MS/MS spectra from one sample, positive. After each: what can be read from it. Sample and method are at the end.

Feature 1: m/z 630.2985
58.0693=3, 63.8966=3, 93.0715=5, 95.0859=8 C7H11+, 109.0288=12 C6H5O2+, 121.0650=13 C8H9O+, 127.0392=23 C6H7O3+, 136.0319=3, 139.0756=7 C8H11O2+, 143.0703=10 C7H11O3+, 159.0644=5 C7H11O4+, 187.0598=6 C8H11O5+, 189.1277=6 C13H17O+, 193.1225=15 C12H17O2+, 205.0709=7 C8H13O6+, 207.1375=10 C13H19O2+, 209.1175=4 C12H17O3+, 211.1327=24 C12H19O3+, 217.1221=47 C14H17O2+, 227.1276=8 C12H19O4+, 229.1432=15 C12H21O4+, 235.1327=77 C14H19O3+, 235.1559=4, 251.1274=5 C14H19O4+, 253.1432=100 C14H21O4+, 271.1536=14 C14H23O5+, 289.1646=11 C14H25O6+, 361.1649=4, 379.1732=11, 397.1878=24, 415.1978=13
Annotation: C26H48NO16+; most likely C26H44O16 as [M+NH4]+. No structure assigned. Eluted at 4.3 min.

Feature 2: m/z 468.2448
85.0289=3, 95.0858=11 C7H11+, 97.0288=13 C5H5O2+, 109.0286=8 C6H5O2+, 111.0808=3, 121.0649=10 C8H9O+, 125.0598=4, 127.0390=16 C6H7O3+, 139.0752=5 C8H11O2+, 143.0701=12 C7H11O3+, 145.0497=6 C6H9O4+, 147.1169=6 C11H15+, 157.0860=7 C8H13O3+, 159.0651=4 C7H11O4+, 169.1223=14 C10H17O2+, 175.1121=7 C12H15O+, 187.0599=13 C8H11O5+, 187.1479=6 C14H19+, 189.1275=8 C13H17O+, 193.1226=15 C12H17O2+, 199.1116=7 C14H15O+, 205.0706=15 C8H13O6+, 207.1377=11 C13H19O2+, 211.1325=37 C12H19O3+, 217.1220=49 C14H17O2+, 229.1429=33 C12H21O4+, 235.1327=86 C14H19O3+, 253.1432=100 C14H21O4+, 271.1534=19 C14H23O5+ (loss of C6H15NO6), 289.1646=15 C14H25O6+ (loss of C6H13NO5), 397.1861=8 C20H29O8+ (loss of H9NO3), 415.1970=4 C20H31O9+ (loss of 2 H2O + NH3), 422.3131=4, 433.2072=4 C20H33O10+ (loss of H2O + NH3), 450.3062=5, 468.2495=8 precursor
Annotation: C20H38NO11+; most likely C20H34O11 as [M+NH4]+. No structure assigned. Eluted at 4.3 min.

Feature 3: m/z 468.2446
81.0340=3, 95.0859=10 C7H11+, 97.0288=5 C5H5O2+, 99.0444=4, 109.0287=9 C6H5O2+, 111.0806=3, 121.0649=11 C8H9O+, 125.0597=3, 127.0390=19 C6H7O3+, 139.0753=6 C8H11O2+, 143.0702=16 C7H11O3+, 147.1168=6 C11H15+, 157.0859=7 C8H13O3+, 159.0652=7 C7H11O4+, 165.1278=3, 169.1223=9 C10H17O2+, 175.1116=7 C12H15O+, 187.0599=8 C8H11O5+, 189.1273=9 C13H17O+, 193.1221=18 C12H17O2+, 199.1117=6 C14H15O+, 205.0704=8 C8H13O6+, 207.1378=13 C13H19O2+, 211.1328=34 C12H19O3+, 217.1222=53 C14H17O2+, 225.1477=3, 229.1432=20 C12H21O4+, 235.1326=91 C14H19O3+, 253.1432=100 C14H21O4+, 271.1535=17 C14H23O5+ (loss of C6H15NO6), 289.1643=9 C14H25O6+ (loss of C6H13NO5), 361.1636=3, 379.1747=9 C20H27O7+ (loss of H11NO4), 397.1858=14 C20H29O8+ (loss of H9NO3), 415.1958=8 C20H31O9+ (loss of 2 H2O + NH3), 433.2064=3
Annotation: C20H38NO11+; most likely C20H34O11 as [M+NH4]+. No structure assigned. Eluted at 4.3 min.

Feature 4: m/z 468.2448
95.0859=10 C7H11+, 97.0288=2, 97.0650=3, 99.0443=3, 109.0287=6 C6H5O2+, 109.0651=3, 111.0808=2, 121.0649=11 C8H9O+, 125.0597=4, 127.0390=13 C6H7O3+, 139.0751=6 C8H11O2+, 143.0703=14 C7H11O3+, 147.1168=5 C11H15+, 157.0858=8 C8H13O3+, 159.0653=7 C7H11O4+, 165.1276=3, 169.1221=6 C10H17O2+, 175.1118=7 C12H15O+, 187.0600=7 C8H11O5+, 189.1272=9 C13H17O+, 193.1223=16 C12H17O2+, 199.1118=6 C14H15O+, 205.0707=5 C8H13O6+, 207.1379=12 C13H19O2+, 211.1328=29 C12H19O3+, 217.1222=59 C14H17O2+, 229.1433=19 C12H21O4+, 235.1327=96 C14H19O3+, 253.1432=100 C14H21O4+, 271.1538=18 C14H23O5+ (loss of C6H15NO6), 289.1645=11 C14H25O6+ (loss of C6H13NO5), 361.1648=3, 379.1746=7 C20H27O7+ (loss of H11NO4), 397.1857=12 C20H29O8+ (loss of H9NO3), 415.1961=7 C20H31O9+ (loss of 2 H2O + NH3), 433.2062=3
Annotation: C20H38NO11+; most likely C20H34O11 as [M+NH4]+. No structure assigned. Eluted at 4.3 min.

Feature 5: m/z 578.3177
79.0551=4, 93.9214=4, 119.0857=7 C9H11+, 121.1012=5 C9H13+, 131.0856=5 C10H11+, 144.9292=3, 145.1013=17 C11H13+, 159.1169=11 C12H15+, 163.1120=5 C11H15O+, 184.9064=3, 185.7846=4, 197.8433=4, 201.1637=100 C15H21+, 215.9990=4 C3H6NO10+, 219.1739=12 C15H23O+, 365.1322=4
Annotation: C27H48NO12+; most likely C27H44O12 as [M+NH4]+. No structure assigned. Eluted at 4.3 min.

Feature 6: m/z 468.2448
95.0859=11 C7H11+, 97.0652=2, 99.0448=2, 109.0651=3, 121.0649=14 C8H9O+, 125.0598=2, 127.0390=2, 139.0754=6 C8H11O2+, 143.0702=8 C7H11O3+, 147.1167=4, 157.0858=9 C8H13O3+, 157.1006=2, 159.0651=9 C7H11O4+, 161.1323=3, 169.1219=2, 175.1117=5 C12H15O+, 189.1273=8 C13H17O+, 193.1222=13 C12H17O2+, 199.1115=7 C14H15O+, 207.1378=13 C13H19O2+, 211.1328=23 C12H19O3+, 217.1222=62 C14H17O2+, 225.1485=3, 229.1432=15 C12H21O4+, 235.1326=100 C14H19O3+, 253.1432=98 C14H21O4+, 271.1537=16 C14H23O5+ (loss of C6H15NO6), 289.1643=16 C14H25O6+ (loss of C6H13NO5)
Annotation: C20H38NO11+; most likely C20H34O11 as [M+NH4]+. No structure assigned. Eluted at 4.3 min.

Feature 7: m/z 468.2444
95.0858=11 C7H11+, 99.0443=3, 109.0288=7 C6H5O2+, 109.0651=2, 121.0650=10 C8H9O+, 125.0597=3, 127.0391=19 C6H7O3+, 139.0750=5 C8H11O2+, 143.0706=13 C7H11O3+, 147.1169=4, 157.0859=6 C8H13O3+, 159.0652=6 C7H11O4+, 169.1220=6 C10H17O2+, 175.1116=5 C12H15O+, 187.0596=8 C8H11O5+, 189.1273=6 C13H17O+, 193.1222=15 C12H17O2+, 199.1115=6 C14H15O+, 205.0708=6 C8H13O6+, 207.1375=9 C13H19O2+, 211.1326=28 C12H19O3+, 217.1222=48 C14H17O2+, 229.1435=20 C12H21O4+, 235.1327=80 C14H19O3+, 237.1118=3, 253.1432=100 C14H21O4+, 271.1534=21 C14H23O5+ (loss of C6H15NO6), 289.1649=9 C14H25O6+ (loss of C6H13NO5), 313.1648=3, 337.1621=2, 361.1642=4, 379.1735=9 C20H27O7+ (loss of H11NO4), 397.1855=20 C20H29O8+ (loss of H9NO3), 415.1965=10 C20H31O9+ (loss of 2 H2O + NH3), 433.2061=3, 436.2039=2
Annotation: C20H38NO11+; most likely C20H34O11 as [M+NH4]+. No structure assigned. Eluted at 4.4 min.

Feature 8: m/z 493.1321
137.0598=2, 151.0753=1, 185.0419=28 C6H10NaO5+, 289.0687=4 C13H14NaO6+, 331.0786=22 C15H16NaO7+ (loss of C6H10O5), 349.0891=62 C15H18NaO8+ (loss of C6H8O4), 493.1313=100 precursor
Annotation: C21H26NaO12+; most likely C21H26O12 as [M+Na]+. No structure assigned. Eluted at 4.4 min.
Possible structures for C21H26O12 [M+Na]+ (probability): CC(CC(=O)O)(CC(=O)O)OC1OC(COC(=O)C=Cc2ccc(O)cc2)C(O)C(O)C1O (0.13); something else (0.87)

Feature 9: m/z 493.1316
185.0420=26 C6H10NaO5+, 289.0689=3 C13H14NaO6+, 331.0786=20 C15H16NaO7+ (loss of C6H10O5), 349.0892=58 C15H18NaO8+ (loss of C6H8O4), 493.1314=100 precursor
Annotation: C21H26NaO12+; most likely C21H26O12 as [M+Na]+. No structure assigned. Eluted at 4.4 min.
Possible structures for C21H26O12 [M+Na]+ (probability): CC(CC(=O)O)(CC(=O)O)OC1OC(COC(=O)C=Cc2ccc(O)cc2)C(O)C(O)C1O (0.13); something else (0.87)

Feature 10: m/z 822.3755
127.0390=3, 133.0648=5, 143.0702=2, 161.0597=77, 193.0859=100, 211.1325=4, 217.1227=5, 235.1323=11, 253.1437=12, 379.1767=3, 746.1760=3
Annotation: No confident match or formula. Eluted at 4.4 min.

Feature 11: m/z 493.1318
52.9852=3, 86.0970=3, 185.0422=22 C6H10NaO5+, 240.9406=3, 331.0788=18 C15H16NaO7+ (loss of C6H10O5), 349.0894=54 C15H18NaO8+ (loss of C6H8O4), 493.1311=100 precursor
Annotation: C21H26NaO12+; most likely C21H26O12 as [M+Na]+. No structure assigned. Eluted at 4.4 min.
Possible structures for C21H26O12 [M+Na]+ (probability): CC(CC(=O)O)(CC(=O)O)OC1OC(COC(=O)C=Cc2ccc(O)cc2)C(O)C(O)C1O (0.13); something else (0.87)

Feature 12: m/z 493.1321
185.0419=21 C6H10NaO5+, 289.0687=4 C13H14NaO6+, 331.0784=27 C15H16NaO7+ (loss of C6H10O5), 349.0890=69 C15H18NaO8+ (loss of C6H8O4), 493.1309=100 precursor
Annotation: C21H26NaO12+; most likely C21H26O12 as [M+Na]+. No structure assigned. Eluted at 4.5 min.
Possible structures for C21H26O12 [M+Na]+ (probability): CC(CC(=O)O)(CC(=O)O)OC1OC(COC(=O)C=Cc2ccc(O)cc2)C(O)C(O)C1O (0.13); something else (0.87)

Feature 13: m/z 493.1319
185.0419=22 C6H10NaO5+, 289.0679=2, 331.0782=25 C15H16NaO7+ (loss of C6H10O5), 349.0890=69 C15H18NaO8+ (loss of C6H8O4), 493.1312=100 precursor
Annotation: C21H26NaO12+; most likely C21H26O12 as [M+Na]+. No structure assigned. Eluted at 4.5 min.
Possible structures for C21H26O12 [M+Na]+ (probability): CC(CC(=O)O)(CC(=O)O)OC1OC(COC(=O)C=Cc2ccc(O)cc2)C(O)C(O)C1O (0.13); something else (0.87)

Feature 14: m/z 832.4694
63.0679=3, 85.0288=17 C4H5O2+, 97.0285=6 C5H5O2+, 145.0496=17 C6H9O4+, 163.0596=7 C6H11O5+, 183.1170=7 C14H15+, 185.1320=6 C14H17+, 276.9941=6, 307.7149=5, 311.9686=5 C3H6NO16+, 389.2831=7 C28H37O+, 407.2951=11 C28H39O2+, 419.2939=13 C29H39O2+, 425.3048=26 C28H41O3+, 437.3016=19, 455.3144=51 C29H43O4+, 473.3256=100 C29H45O5+, 491.3344=37 C29H47O6+, 565.4222=4, 747.5452=5
Annotation: C41H70NO16+; most likely C41H66O16 as [M+NH4]+. No structure assigned. Class: Steroids and steroid derivatives. Eluted at 4.5 min.

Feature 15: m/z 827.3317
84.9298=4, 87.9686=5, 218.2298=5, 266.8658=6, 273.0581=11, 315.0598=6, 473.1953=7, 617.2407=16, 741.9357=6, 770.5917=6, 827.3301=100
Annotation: No confident match or formula. Eluted at 4.5 min.

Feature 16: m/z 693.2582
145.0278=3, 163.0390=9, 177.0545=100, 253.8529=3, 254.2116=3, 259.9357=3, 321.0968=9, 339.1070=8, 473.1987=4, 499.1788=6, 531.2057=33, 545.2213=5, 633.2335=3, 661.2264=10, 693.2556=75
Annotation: Not annotated. Eluted at 4.6 min.

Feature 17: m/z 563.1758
167.0703=4, 179.0702=2, 180.0776=4, 187.0390=2, 191.0701=29 C11H11O3+, 192.0779=100 C11H12O3+•, 199.0385=3, 207.0648=6 C11H11O4+, 208.0731=3, 217.0491=3, 321.0755=3, 325.1063=3, 341.1016=6 C19H17O6+, 353.1013=28 C20H17O6+, 353.1393=5 C21H21O5+, 371.1113=21 C20H19O7+ (loss of C7H12O6), 371.1506=2
Annotation: C27H31O13+; most likely C27H30O13 as [M+H]+. No structure assigned. Eluted at 4.6 min.

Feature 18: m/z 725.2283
85.0495=3, 167.0702=10 C9H11O3+, 177.0549=7 C10H9O3+, 179.0700=12 C10H11O3+, 180.0773=14 C10H12O3+•, 187.0390=10 C11H7O3+, 191.0699=34 C11H11O3+, 192.0779=100 C11H12O3+•, 193.0855=11 C11H13O3+, 194.1964=3, 209.0801=12 C11H13O4+, 210.0882=9, 217.0495=7 C12H9O4+, 271.0616=4, 296.9547=3, 321.0752=12 C19H13O5+, 341.1028=29 C19H17O6+, 353.1014=37 C20H17O6+, 371.1121=58 C20H19O7+, 610.2499=3, 706.8469=4
Annotation: Best ion formula, uncertain: C33H41O18+. Eluted at 4.6 min.

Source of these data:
Sample origin: Platycodon grandiflorus
Mass spectrometer: Orbitrap Fusion
Run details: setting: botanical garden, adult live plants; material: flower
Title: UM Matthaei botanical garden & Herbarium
